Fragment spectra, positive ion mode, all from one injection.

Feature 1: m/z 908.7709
908.770 999 C58H102NO6+ (precursor)
563.503 128 C36H67O4+
623.503 51 C41H67O4+
826.697 36 C52H92NO6+
891.746 32 C58H99O6+
587.505 29 C38H67O4+
589.518 26 C38H69O4+
651.531 24 C43H71O4+
890.852 23
609.488 21 C40H65O4+
575.505 17 C37H67O4+
649.521 15 C43H69O4+
573.485 14 C37H65O4+
635.501 13 C42H67O4+
547.470 13 C35H63O4+
549.488 12 C35H65O4+
561.487 12 C36H65O4+
603.532 12 C39H71O4+
ID: Composition C58H102NO6+; not identified further. Likely class: Glycerolipids. Eluted at 10.2 min.

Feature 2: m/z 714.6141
369.351 999 C27H45+
714.614 451 C49H80NO2+ (precursor)
695.571 123
327.229 45
287.274 26
161.132 24
371.358 21
135.117 19
233.226 18
697.583 17
147.115 16
370.354 15
215.178 14
259.243 13
247.241 13
257.226 12
175.146 11
189.162 10
ID: Level 3: CE 22:6 | C49H76O2 | [M+NH4]+. Double-bond position and branching are not determined. Eluted at 10.5 min.

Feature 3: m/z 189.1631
189.164 999 C14H21+ (precursor)
133.101 251 C10H13+
147.116 155
91.054 137 C7H7+
95.087 128
119.086 118 C9H11+
107.086 117 C8H11+
81.071 109 C6H9+
79.054 103 C6H7+
93.071 100 C7H9+
105.070 84 C8H9+
121.100 66
67.056 61
131.086 58 C10H11+
117.068 54
88.113 53
145.099 51
161.131 49
ID: Composition C14H21+; not identified further. Eluted at 10.7 min.

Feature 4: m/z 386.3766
369.350 999 C27H45+
386.377 233 C27H48N+ (precursor)
147.116 110 C11H15+
161.133 105 C12H17+
215.179 74 C16H23+
135.118 73 C10H15+
243.209 63 C18H27+
133.100 55 C10H13+
175.149 53 C13H19+
257.227 50 C19H29+
149.130 50
163.148 48 C12H19+
368.393 47
245.221 47
217.194 44 C16H25+
95.086 39
81.072 37
233.222 33
ID: Composition C27H48N+; not identified further. Likely class: Steroids and steroid derivatives. Eluted at 10.8 min.

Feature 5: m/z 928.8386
928.831 999 C59H110NO6+ (precursor)
607.564 250 C39H75O4+
627.532 153 C41H71O4+
911.803 45 C59H107O6+
605.549 37 C39H73O4+
287.236 33 C20H31O+
341.304 31 C21H41O3+
269.226 19 C20H29+
203.179 18 C15H23+
629.547 10 C41H73O4+
897.784 8
ID: C59H110NO6+; most likely C59H106O6 as [M+NH4]+. No structure assigned. Likely class: Glycerolipids. Eluted at 10.8 min.

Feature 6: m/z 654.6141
369.352 999 C27H45+
654.612 164 C44H80NO2+ (precursor)
161.134 34
147.118 33
243.212 26
259.241 24
135.118 23
605.552 18
257.228 18
367.335 17
215.178 17
287.272 16
175.149 16
149.135 15
203.180 14
273.256 13
121.102 13
368.190 13
ID: cholesteryl ester; CE 17:1; C44H76O2; [M+NH4]+. The chain is known only by its carbons and double bonds. Eluted at 10.8 min.

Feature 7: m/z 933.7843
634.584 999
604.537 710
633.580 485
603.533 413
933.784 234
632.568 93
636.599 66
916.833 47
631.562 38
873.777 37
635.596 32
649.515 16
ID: Tentative composition C59H106NaO6+. Eluted at 10.9 min.

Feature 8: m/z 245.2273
245.226 999 C18H29+ (precursor)
119.086 160 C9H11+
133.100 154 C10H13+
189.162 150
161.132 99 C12H17+
105.070 83 C8H9+
175.148 77 C13H19+
203.180 74 C15H23+
81.073 66
147.118 56 C11H15+
167.970 46
135.117 41 C10H15+
149.132 39 C11H17+
107.086 33 C8H11+
121.102 33 C9H13+
162.132 32
91.054 32 C7H7+
97.097 31
ID: Composition C18H29+; not identified further. Eluted at 10.9 min.
Ranked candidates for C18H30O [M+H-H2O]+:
- octadeca-7,9,12,15-tetraen-6-ol, CCC=CCC=CCC=CC=CC(O)CCCCC, p=44%
- octadeca-3,6,10,12-tetraen-9-ol, CCC=CCC=CCC(O)C=CC=CCCCCC, p=6%
- octadeca-4,6,9,12-tetraen-3-ol, CCCCCC=CCC=CCC=CC=CC(O)CC, p=4%
- something else, p=46%

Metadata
Organism or sample type: Ovis aries
Dose: low
Material: plasma
Treatment: gestational BPA
Dataset: Metabolomics Workbench ST000686 - GNPS - Lipodomics and Gestational bisphenol A (BPA) exposure
Accession: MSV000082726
